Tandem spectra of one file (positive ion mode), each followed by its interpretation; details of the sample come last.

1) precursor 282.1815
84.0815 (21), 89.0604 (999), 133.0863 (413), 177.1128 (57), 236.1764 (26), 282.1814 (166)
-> No confident match or formula. Retention 634 s.

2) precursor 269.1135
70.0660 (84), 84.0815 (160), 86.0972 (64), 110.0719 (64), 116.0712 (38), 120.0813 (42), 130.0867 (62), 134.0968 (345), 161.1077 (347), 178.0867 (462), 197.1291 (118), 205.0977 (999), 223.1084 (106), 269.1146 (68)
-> C12H17N2O5+; most likely C12H16N2O5 as [M+H]+. No structure assigned. Likely class: Carboxylic acids and derivatives. Estimated probability 0.96. Retention 635 s.
Peaks:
  70.0660 C4H8N+
  84.0815 C5H10N+
  86.0972 C5H12N+
  120.0813 C8H10N+
  130.0867 C6H12NO2+
  134.0968 C9H12N+
  161.1077 C10H13N2+
  178.0867 C10H12NO2+ (C2H5NO3 lost)
  197.1291 C10H17N2O2+ (C2O3 lost)
  205.0977 C11H13N2O2+ (CH2O2 + H2O lost)
  223.1084 C11H15N2O3+ (CH2O2 lost)
  269.1146 C12H17N2O5+ (precursor)
Possible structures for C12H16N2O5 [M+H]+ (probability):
  NC(CCCCn1c(C=O)ccc1C(=O)O)C(=O)O (in silico), p=0.18
  not listed, p=0.82

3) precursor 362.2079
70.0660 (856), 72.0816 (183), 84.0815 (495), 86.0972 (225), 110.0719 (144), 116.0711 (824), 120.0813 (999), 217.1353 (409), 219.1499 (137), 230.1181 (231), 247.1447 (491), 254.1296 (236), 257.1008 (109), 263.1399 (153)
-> Composition C19H28N3O4+; not identified further. Likely class: Carboxylic acids and derivatives. Estimated probability 1.00. Retention 635 s.
Peaks:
  70.0660 C4H8N+
  72.0816 C4H10N+
  84.0815 C5H10N+
  86.0972 C5H12N+
  110.0719 C5H8N3+
  116.0711 C5H10NO2+
  120.0813 C8H10N+
  217.1353 C13H17N2O+
  219.1499 C13H19N2O+
  230.1181 C14H16NO2+
  247.1447 C14H19N2O2+
  263.1399 C14H19N2O3+ (C5H9NO lost)

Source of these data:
Organism or sample type: Mus musculus
Acquired on: Q-Exactive
Study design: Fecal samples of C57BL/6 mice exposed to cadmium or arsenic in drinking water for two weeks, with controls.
Strain: C57BL/6
Medium: drinking water
Material: feces
Method: nanoLC Q-Exactive positive DDA
Time: 2 weeks exposure
Dataset: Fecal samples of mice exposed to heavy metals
